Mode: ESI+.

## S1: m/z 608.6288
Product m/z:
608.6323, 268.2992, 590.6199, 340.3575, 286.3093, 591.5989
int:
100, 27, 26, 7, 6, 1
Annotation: C40H82NO2+; most likely C40H81NO2 as [M+H]+. No structure assigned. Class: Fatty Acyls. Eluted at 9.0 min.
Fragment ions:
  268.2992: C18H38N+
  286.3093: C18H40NO+
  340.3575: C22H46NO+
  608.6323: C40H82NO2+ (precursor)
Ranked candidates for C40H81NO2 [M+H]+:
  30% N-[(2S,3R)-3-hydroxyoctadecan-2-yl]docosanamide, CCCCCCCCCCCCCCCCCCCCCC(=O)NC(C)C(O)CCCCCCCCCCCCCCC
  5% CCCCCCCCCCCCCCCCCCCCCC(=O)NC(CO)CCCCCCCCCCCCCCCC (in silico)
  65% not listed

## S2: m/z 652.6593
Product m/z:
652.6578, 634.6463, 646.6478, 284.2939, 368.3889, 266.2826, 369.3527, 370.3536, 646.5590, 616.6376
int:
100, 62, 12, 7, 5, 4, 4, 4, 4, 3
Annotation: C42H86NO3+; most likely C42H85NO3 as [M+H]+. No structure assigned. Class: Sphingolipids. Eluted at 9.1 min.
Fragment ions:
  284.2939: C18H38NO+
  368.3889: C24H50NO+
  616.6376: C42H82NO+ (2 H2O lost)
  634.6463: C42H84NO2+ (H2O lost)
  652.6578: C42H86NO3+ (precursor)

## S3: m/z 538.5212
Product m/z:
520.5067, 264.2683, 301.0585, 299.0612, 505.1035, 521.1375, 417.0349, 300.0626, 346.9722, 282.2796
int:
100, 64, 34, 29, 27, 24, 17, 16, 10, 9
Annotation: ceramide; Cer 18:1;O2/16:0; C34H67NO3; [M+H]+. Double-bond positions are not determined. Eluted at 6.9 min.
Fragment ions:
  264.2683: C18H34N+
  282.2796: C18H36NO+
  520.5067: C34H66NO2+ (H2O lost)

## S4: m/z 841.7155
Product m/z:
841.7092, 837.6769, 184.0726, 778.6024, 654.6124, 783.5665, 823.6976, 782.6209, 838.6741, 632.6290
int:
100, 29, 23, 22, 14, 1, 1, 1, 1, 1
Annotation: Lipid: SM 44:2;O2 (C49H97N2O6P, [M+H]+). Only the total of carbons and double bonds is known. Eluted at 8.3 min.
Fragment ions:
  184.0726: C5H15NO4P+
  841.7092: C49H98N2O6P+ (precursor)

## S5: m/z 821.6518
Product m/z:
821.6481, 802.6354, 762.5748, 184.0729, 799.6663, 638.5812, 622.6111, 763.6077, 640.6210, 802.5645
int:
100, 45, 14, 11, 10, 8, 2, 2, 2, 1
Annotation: [M+Na]+ of SM 41:2;O2, C46H91N2O6P. Eluted at 7.7 min.
Fragment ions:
  622.6111: C40H80NO3+
  762.5748: C43H82NNaO6P+ (C3H9N lost)
  821.6481: C46H91N2NaO6P+ (precursor)

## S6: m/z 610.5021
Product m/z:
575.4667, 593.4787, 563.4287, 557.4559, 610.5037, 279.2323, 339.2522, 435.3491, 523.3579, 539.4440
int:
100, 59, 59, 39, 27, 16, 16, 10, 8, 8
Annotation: C36H68NO6+; most likely C36H64O6 as [M+NH4]+. No structure assigned. Eluted at 1.9 min.
Fragment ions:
  279.2323: C18H31O2+
  339.2522: C20H35O4+
  435.3491: C27H47O4+
  539.4440: C36H59O3+ (H9NO3 lost)
  557.4559: C36H61O4+ (2 H2O + NH3 lost)
  575.4667: C36H63O5+ (H2O + NH3 lost)
  593.4787: C36H65O6+ (NH3 lost)
  610.5037: C36H68NO6+ (precursor)

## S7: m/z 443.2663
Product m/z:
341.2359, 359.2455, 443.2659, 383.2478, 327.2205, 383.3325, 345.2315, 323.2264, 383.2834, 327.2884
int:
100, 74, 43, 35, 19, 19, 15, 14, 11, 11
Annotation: The ion is C25H41NaO3P+. Possibly formed in the source. Eluted at 3.2 min.

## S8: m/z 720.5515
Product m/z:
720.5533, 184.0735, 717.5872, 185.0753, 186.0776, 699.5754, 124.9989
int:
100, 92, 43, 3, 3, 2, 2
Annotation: phosphatidylcholine; PC 31:0; C39H78NO8P; [M+H]+. Only the total of carbons and double bonds is known. Eluted at 6.3 min.
Fragment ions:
  184.0735: C5H15NO4P+
  720.5533: C39H79NO8P+ (precursor)

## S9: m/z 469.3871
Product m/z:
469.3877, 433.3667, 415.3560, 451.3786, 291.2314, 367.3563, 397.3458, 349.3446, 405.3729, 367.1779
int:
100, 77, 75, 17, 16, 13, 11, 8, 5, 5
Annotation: The ion is C28H53O5+. Eluted at 1.4 min.
Fragment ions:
  349.3446: C24H45O+
  367.3563: C24H47O2+
  397.3458: C28H45O+ (H8O4 lost)
  405.3729: C27H49O2+ (CH2O2 + H2O lost)
  415.3560: C28H47O2+ (3 H2O lost)
  433.3667: C28H49O3+ (2 H2O lost)
  451.3786: C28H51O4+ (H2O lost)
  469.3877: C28H53O5+ (precursor)

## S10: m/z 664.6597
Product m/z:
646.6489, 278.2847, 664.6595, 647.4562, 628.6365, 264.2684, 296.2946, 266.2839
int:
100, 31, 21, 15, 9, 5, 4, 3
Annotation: The ion is C43H86NO3+. Class: Sphingolipids. Eluted at 9.1 min.
Fragment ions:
  264.2684: C18H34N+
  278.2847: C19H36N+
  296.2946: C19H38NO+
  628.6365: C43H82NO+ (2 H2O lost)
  646.6489: C43H84NO2+ (H2O lost)
  664.6595: C43H86NO3+ (precursor)

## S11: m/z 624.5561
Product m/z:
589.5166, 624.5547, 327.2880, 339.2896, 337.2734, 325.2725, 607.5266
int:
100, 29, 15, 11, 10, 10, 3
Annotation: C38H74NO5+; most likely C38H70O5 as [M+NH4]+. No structure assigned. Class: Glycerolipids. Eluted at 7.9 min.
Fragment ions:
  325.2725: C20H37O3+
  327.2880: C20H39O3+
  337.2734: C21H37O3+
  339.2896: C21H39O3+
  589.5166: C38H69O4+ (H2O + NH3 lost)
  624.5547: C38H74NO5+ (precursor)

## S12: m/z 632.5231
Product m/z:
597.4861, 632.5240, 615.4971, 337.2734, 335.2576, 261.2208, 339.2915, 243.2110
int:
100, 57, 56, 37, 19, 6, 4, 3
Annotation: diacylglycerol; DG 18:2_18:3; C39H66O5; [M+NH4]+. Eluted at 7.0 min.
Fragment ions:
  261.2208: C18H29O+
  335.2576: C21H35O3+
  337.2734: C21H37O3+
  597.4861: C39H65O4+ (H2O + NH3 lost)
  615.4971: C39H67O5+ (NH3 lost)
  632.5240: C39H70NO5+ (precursor)

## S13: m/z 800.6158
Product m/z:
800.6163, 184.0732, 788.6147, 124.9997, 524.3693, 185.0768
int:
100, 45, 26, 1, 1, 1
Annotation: The ion is C45H87NO8P+. Class: Glycerophospholipids. Eluted at 7.4 min.
Fragment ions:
  184.0732: C5H15NO4P+
  800.6163: C45H87NO8P+ (precursor)

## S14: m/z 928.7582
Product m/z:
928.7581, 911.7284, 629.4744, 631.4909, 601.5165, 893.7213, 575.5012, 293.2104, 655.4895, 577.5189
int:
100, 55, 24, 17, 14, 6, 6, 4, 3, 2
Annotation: The ion is C55H103NNaO8+. This ion alone may not settle the call. Eluted at 8.9 min.
Fragment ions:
  629.4744: C37H66NaO6+
  655.4895: C39H68NaO6+
  911.7284: C55H100NaO8+ (NH3 lost)
  928.7581: C55H103NNaO8+ (precursor)

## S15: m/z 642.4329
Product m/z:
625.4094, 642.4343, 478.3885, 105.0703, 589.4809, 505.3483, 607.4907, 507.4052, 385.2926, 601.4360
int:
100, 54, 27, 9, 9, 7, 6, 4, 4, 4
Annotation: Formula C36H61NO7 ([M+Na]+), rings plus double bonds: 7. No structure assigned. Eluted at 5.1 min.
Fragment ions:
  105.0703: C8H9+
  385.2926: C20H42NaO5+
  505.3483: C28H50NaO6+
  625.4094: C36H58NaO7+ (NH3 lost)
  642.4343: C36H61NNaO7+ (precursor)

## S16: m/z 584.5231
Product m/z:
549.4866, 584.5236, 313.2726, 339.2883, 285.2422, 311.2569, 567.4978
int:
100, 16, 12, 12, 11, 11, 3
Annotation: C35H70NO5+; most likely C35H66O5 as [M+NH4]+. No structure assigned. Eluted at 7.5 min.
Fragment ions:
  285.2422: C17H33O3+
  311.2569: C19H35O3+
  313.2726: C19H37O3+
  339.2883: C21H39O3+
  549.4866: C35H65O4+ (H2O + NH3 lost)
  584.5236: C35H70NO5+ (precursor)

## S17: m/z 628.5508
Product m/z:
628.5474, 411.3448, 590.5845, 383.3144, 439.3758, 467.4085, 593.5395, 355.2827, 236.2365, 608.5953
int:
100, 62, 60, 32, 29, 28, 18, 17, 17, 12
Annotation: The ion is C37H74NO6+. Eluted at 8.3 min.
Fragment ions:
  236.2365: C16H30N+
  355.2827: C21H39O4+
  383.3144: C23H43O4+
  411.3448: C25H47O4+
  439.3758: C27H51O4+
  467.4085: C29H55O4+
  628.5474: C37H74NO6+ (precursor)

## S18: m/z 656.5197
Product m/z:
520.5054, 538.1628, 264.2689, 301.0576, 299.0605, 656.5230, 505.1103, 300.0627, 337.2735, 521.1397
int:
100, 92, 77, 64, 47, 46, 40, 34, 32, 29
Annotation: Precursor ion composition C41H70NO5+; no structure assigned. Eluted at 6.9 min.
Fragment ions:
  264.2689: C18H34N+
  337.2735: C21H37O3+
  656.5230: C41H70NO5+ (precursor)

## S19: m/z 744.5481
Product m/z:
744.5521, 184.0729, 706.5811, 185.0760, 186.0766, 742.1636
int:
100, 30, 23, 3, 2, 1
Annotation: The ion is C41H79NO8P+. Class: Glycerophospholipids. Eluted at 5.9 min.
Fragment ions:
  184.0729: C5H15NO4P+
  744.5521: C41H79NO8P+ (precursor)

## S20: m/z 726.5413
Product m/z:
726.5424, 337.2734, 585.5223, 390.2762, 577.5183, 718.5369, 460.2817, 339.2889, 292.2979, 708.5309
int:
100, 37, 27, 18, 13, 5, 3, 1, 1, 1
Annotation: [M+H]+ of PE O-36:4, C41H76NO7P. Eluted at 6.9 min.
Fragment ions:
  337.2734: C21H37O3+
  390.2762: C20H41NO4P+
  460.2817: C23H43NO6P+
  577.5183: C37H69O4+
  585.5223: C39H69O3+
  726.5424: C41H77NO7P+ (precursor)

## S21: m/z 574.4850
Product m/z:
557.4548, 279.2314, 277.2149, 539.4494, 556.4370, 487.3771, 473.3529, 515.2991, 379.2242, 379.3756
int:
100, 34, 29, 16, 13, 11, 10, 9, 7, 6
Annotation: The ion is C36H64NO4+. Eluted at 3.5 min.
Fragment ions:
  277.2149: C18H29O2+
  279.2314: C18H31O2+
  487.3771: C31H51O4+ (C5H13N lost)
  539.4494: C36H59O3+ (H2O + NH3 lost)
  557.4548: C36H61O4+ (NH3 lost)

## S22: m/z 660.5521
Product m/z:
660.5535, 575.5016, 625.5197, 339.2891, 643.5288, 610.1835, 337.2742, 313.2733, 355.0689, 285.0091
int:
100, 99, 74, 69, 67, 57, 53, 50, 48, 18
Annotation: [M+NH4]+ of DG 38:5, C41H70O5 (rule-based lipid annotation). Only the total of carbons and double bonds is known. Eluted at 7.6 min.
Fragment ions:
  313.2733: C19H37O3+
  337.2742: C21H37O3+
  339.2891: C21H39O3+
  575.5016: C37H67O4+ (C4H7NO lost)
  625.5197: C41H69O4+ (H2O + NH3 lost)
  643.5288: C41H71O5+ (NH3 lost)
  660.5535: C41H74NO5+ (precursor)

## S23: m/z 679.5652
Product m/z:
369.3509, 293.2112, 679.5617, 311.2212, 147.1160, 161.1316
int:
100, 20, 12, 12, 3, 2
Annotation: The ion is C45H75O4+. Class: Steroids and steroid derivatives. Eluted at 8.8 min.
Fragment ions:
  293.2112: C18H29O3+
  311.2212: C18H31O4+
  369.3509: C27H45+
  679.5617: C45H75O4+ (precursor)

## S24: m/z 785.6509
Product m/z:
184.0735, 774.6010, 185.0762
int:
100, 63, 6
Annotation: C45H90N2O6P+; most likely C45H89N2O6P as [M+H]+. No structure assigned. Eluted at 7.1 min.
Fragment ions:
  184.0735: C5H15NO4P+

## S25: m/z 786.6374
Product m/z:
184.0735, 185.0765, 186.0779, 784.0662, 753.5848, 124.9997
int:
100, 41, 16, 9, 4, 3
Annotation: Level 4: C45H89NO7P+. Eluted at 6.6 min.
Fragment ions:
  184.0735: C5H15NO4P+

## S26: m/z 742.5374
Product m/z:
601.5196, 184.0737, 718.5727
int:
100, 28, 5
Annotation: The ion is C41H77NO8P+. Class: Glycerophospholipids. Eluted at 6.6 min.
Fragment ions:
  184.0737: C5H15NO4P+
  601.5196: C39H69O4+

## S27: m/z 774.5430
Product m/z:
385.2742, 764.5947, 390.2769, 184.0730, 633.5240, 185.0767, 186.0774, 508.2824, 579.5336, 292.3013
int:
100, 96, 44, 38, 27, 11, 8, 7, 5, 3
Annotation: The ion is C45H77NO7P+. Class: Glycerophospholipids. Eluted at 6.8 min.
Fragment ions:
  184.0730: C5H15NO4P+
  385.2742: C25H37O3+
  390.2769: C20H41NO4P+
  508.2824: C27H43NO6P+
  579.5336: C37H71O4+
  633.5240: C43H69O3+

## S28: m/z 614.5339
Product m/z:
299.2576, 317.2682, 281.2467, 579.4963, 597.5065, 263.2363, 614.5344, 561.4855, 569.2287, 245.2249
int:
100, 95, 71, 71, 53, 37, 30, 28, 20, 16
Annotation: The ion is C36H72NO6+. Eluted at 3.1 min.
Fragment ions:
  263.2363: C18H31O+
  281.2467: C18H33O2+
  299.2576: C18H35O3+
  317.2682: C18H37O4+
  561.4855: C36H65O4+ (2 H2O + NH3 lost)
  579.4963: C36H67O5+ (H2O + NH3 lost)
  597.5065: C36H69O6+ (NH3 lost)
  614.5344: C36H72NO6+ (precursor)

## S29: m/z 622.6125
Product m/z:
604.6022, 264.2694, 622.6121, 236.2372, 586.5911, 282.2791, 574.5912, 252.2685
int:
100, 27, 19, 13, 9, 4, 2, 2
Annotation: C40H80NO3+; most likely C40H79NO3 as [M+H]+. No structure assigned. Class: Sphingolipids. Eluted at 8.6 min.
Fragment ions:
  236.2372: C16H30N+
  264.2694: C18H34N+
  586.5911: C40H76NO+ (2 H2O lost)
  604.6022: C40H78NO2+ (H2O lost)
  622.6121: C40H80NO3+ (precursor)

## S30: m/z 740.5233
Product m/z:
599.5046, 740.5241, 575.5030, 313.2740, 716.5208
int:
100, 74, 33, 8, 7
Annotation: Level 3: PE 36:4 | C41H74NO8P | [M+H]+. Sum composition; the individual chains are not resolved. Eluted at 6.5 min.
Fragment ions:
  313.2740: C19H37O3+
  575.5030: C37H67O4+
  599.5046: C39H67O4+
  740.5241: C41H75NO8P+ (precursor)

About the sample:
Sample: run type: pooled QC
Dataset: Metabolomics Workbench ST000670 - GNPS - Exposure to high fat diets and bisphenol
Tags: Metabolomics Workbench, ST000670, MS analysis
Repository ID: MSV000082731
